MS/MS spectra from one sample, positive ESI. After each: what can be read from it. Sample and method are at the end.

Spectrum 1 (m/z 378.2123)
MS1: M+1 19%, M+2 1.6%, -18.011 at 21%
378.2150:0.112 (precursor),157.0859:0.103 (C8H13O3+),142.0988:0.245,141.0907:0.312 (C8H13O2+),139.0752:0.123 (C8H11O2+),131.0703:0.268 (C6H11O3+),125.0597:0.111 (C7H9O2+),123.0802:0.411 (C8H11O+),121.1010:0.124 (C9H13+),115.0752:0.439 (C6H11O2+),113.0595:0.494 (C6H9O2+),111.0803:0.317 (C7H11O+),109.1011:0.122 (C8H13+),109.0645:0.121 (C7H9O+),101.0596:0.458 (C5H9O2+),99.0804:0.117 (C6H11O+),99.0438:1.000 (C5H7O2+),97.0646:0.908 (C6H9O+),95.0852:0.213 (C7H11+),95.0490:0.103 (C6H7O+),88.1119:0.184,87.0439:0.150 (C4H7O2+),85.0646:0.350 (C5H9O+),85.0285:0.112 (C4H5O2+),83.0489:0.151 (C5H7O+),75.0440:0.111 (C3H7O2+),74.0964:0.220,73.0648:0.170 (C4H9O+),71.0491:0.361 (C4H7O+),69.0699:0.119 (C5H9+),69.0334:0.155 (C4H5O+),67.0542:0.111 (C5H7+),59.0602:0.166,59.0491:0.263 (C3H7O+),57.0334:0.620 (C3H5O+),55.0541:0.272 (C4H7+)
Assignment: Composition C17H32NO8+; not identified further. Confidence 0.91. RT 0.0 min. Energy setting: 30.

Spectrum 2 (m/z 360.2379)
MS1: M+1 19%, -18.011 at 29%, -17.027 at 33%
312.1594:0.613,310.0918:0.737,123.0799:0.732 (C8H11O+),99.0443:0.750 (C5H7O2+),88.1119:1.000 (C5H14N+)
Assignment: Composition C18H34NO6+; not identified further. Confidence 0.93. RT 0.2 min. Energy setting: 30.

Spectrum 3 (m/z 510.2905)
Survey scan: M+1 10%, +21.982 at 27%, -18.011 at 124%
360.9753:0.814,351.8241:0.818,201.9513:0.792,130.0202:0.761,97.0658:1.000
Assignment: Unknown. RT 0.1 min. Energy setting: 30.

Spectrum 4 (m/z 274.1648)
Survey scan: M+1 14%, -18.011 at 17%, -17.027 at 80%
239.1275:1.000 (C13H19O4+ loss of H2O + NH3),221.1178:0.815,211.1322:0.467 (C12H19O3+ loss of CH5NO2),193.1226:0.842 (C12H17O2+ loss of CH7NO3),113.0601:0.587 (C6H9O2+ loss of C7H15NO3),111.9642:0.304,96.8904:0.333
Assignment: C13H24NO5+; most likely C13H20O5 as [M+NH4]+. No structure assigned. Confidence 0.97. RT 0.1 min. Energy setting: 30.

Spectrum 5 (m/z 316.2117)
298.1732:0.610,274.9367:0.734,137.0966:0.550 (C9H13O+ loss of C7H17NO4),111.0443:1.000 (C6H7O2+),109.0645:0.717 (C7H9O+)
Assignment: Composition C16H30NO5+; not identified further. Confidence 0.97. RT 0.2 min. Energy setting: 30.

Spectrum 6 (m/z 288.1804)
123.0803:0.238 (C8H11O+ loss of C6H15NO4),106.0856:1.000 (C4H12NO2+ loss of C10H14O3),99.0437:0.227 (C5H7O2+ loss of C9H19NO3),97.0646:0.229 (C6H9O+ loss of C8H17NO4),88.0757:0.548 (C4H10NO+),86.9339:0.194
Assignment: Composition C14H26NO5+; not identified further. Confidence 0.98. RT 0.2 min. Energy setting: 30.
Ranked candidates for C14H25NO5 [M+H]+: O=C(O)CC1(CC(=O)N(CCO)CCO)CCCCC1 0.16; none of these 0.84

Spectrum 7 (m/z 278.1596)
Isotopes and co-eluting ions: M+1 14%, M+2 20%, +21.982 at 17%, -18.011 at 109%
205.9133:0.232,125.0601:0.301 (C7H9O2+ loss of C5H15NO4),115.0753:1.000 (C6H11O2+ loss of C6H13NO4),97.0646:0.505 (C6H9O+ loss of C6H15NO5)
Assignment: Composition C12H24NO6+; not identified further. Confidence 0.93. RT 0.1 min. Energy setting: 30.

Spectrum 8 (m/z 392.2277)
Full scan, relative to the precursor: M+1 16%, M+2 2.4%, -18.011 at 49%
172.2026:0.452,149.0231:0.844 (C8H5O3+),131.0706:0.519 (C6H11O3+),115.0753:0.513 (C6H11O2+),113.0594:0.945 (C6H9O2+),109.0648:0.506 (C7H9O+),99.0435:0.813 (C5H7O2+),97.0645:0.859 (C6H9O+),90.0007:0.397,88.1123:1.000
Assignment: Ion formula probably C18H34NO8+. Confidence 0.69. RT 0.2 min. Energy setting: 30.

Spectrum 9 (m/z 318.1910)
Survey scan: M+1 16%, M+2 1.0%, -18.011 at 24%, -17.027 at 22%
276.9340:0.204,157.0854:0.378 (C8H13O3+ loss of C7H15NO3),123.0806:0.234 (C8H11O+ loss of C7H17NO5),115.0753:0.530 (C6H11O2+),113.0596:0.458 (C6H9O2+),101.0595:0.514 (C5H9O2+),99.0435:1.000 (C5H7O2+),98.9758:0.281,97.0648:0.650 (C6H9O+)
Assignment: Ion formula probably C15H28NO6+. Confidence 0.87. RT 0.1 min. Energy setting: 30.

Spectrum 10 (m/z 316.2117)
113.0592:0.640 (C6H9O2+),111.0438:1.000 (C6H7O2+),97.0645:0.706 (C6H9O+),87.0771:0.571
Assignment: Composition C16H30NO5+; not identified further. Confidence 0.97. RT 0.1 min. Energy setting: 30.

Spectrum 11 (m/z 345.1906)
277.9933:0.728,115.0757:0.854 (C6H11O2+),99.0439:1.000 (C5H7O2+),97.0648:0.792 (C6H9O+)
Assignment: Composition C17H29O7+; not identified further. Confidence 0.93. RT 0.1 min. Energy setting: 30.
Ranked candidates for C17H28O7 [M+H]+: [6-oxo-6-(2-prop-2-enoyloxyethoxy)hexyl] 6-hydroxyhexanoate, C=CC(=O)OCCOC(=O)CCCCCOC(=O)CCCCCO 0.47; none of these 0.53

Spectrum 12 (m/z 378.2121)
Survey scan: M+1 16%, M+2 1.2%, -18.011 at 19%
378.2103:0.107 (precursor),142.0989:0.187,141.0908:0.226 (C8H13O2+),137.0962:0.095 (C9H13O+),131.0699:0.252 (C6H11O3+),125.0595:0.122 (C7H9O2+),123.0804:0.373 (C8H11O+),121.1010:0.093 (C9H13+),115.0752:0.326 (C6H11O2+),113.0594:0.428 (C6H9O2+),111.0802:0.323 (C7H11O+),109.1011:0.135 (C8H13+),109.0648:0.149 (C7H9O+),101.0595:0.461 (C5H9O2+),99.0797:0.140 (C6H11O+),99.0438:1.000 (C5H7O2+),97.0645:0.801 (C6H9O+),95.0854:0.213 (C7H11+),95.0492:0.095 (C6H7O+),88.1118:0.240,87.0438:0.154 (C4H7O2+),85.0648:0.303 (C5H9O+),83.0491:0.155 (C5H7O+),75.0440:0.105 (C3H7O2+),74.0963:0.227,73.0644:0.156 (C4H9O+),71.0489:0.296 (C4H7O+),69.0698:0.127 (C5H9+),69.0334:0.132 (C4H5O+),67.0543:0.106 (C5H7+),60.0808:0.124,59.0604:0.114,59.0491:0.261 (C3H7O+),57.0334:0.569 (C3H5O+),55.0541:0.308 (C4H7+),55.0178:0.140 (C3H3O+)
Assignment: Composition C17H32NO8+; not identified further. Confidence 0.91. RT 0.1 min. Energy setting: 30.

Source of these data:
Source: Caenorhabditis elegans
Acquired on: Thermo Orbitrap ID-X Tribrid
Run details: medium: NGM plates with OP50, 51 mM NaCl; material: whole worms (day 1 adults); time: day 1 adult; genotype: wild type; method: positive mode lipidomics, C18; sample source: C.Elegans tissue
Dataset: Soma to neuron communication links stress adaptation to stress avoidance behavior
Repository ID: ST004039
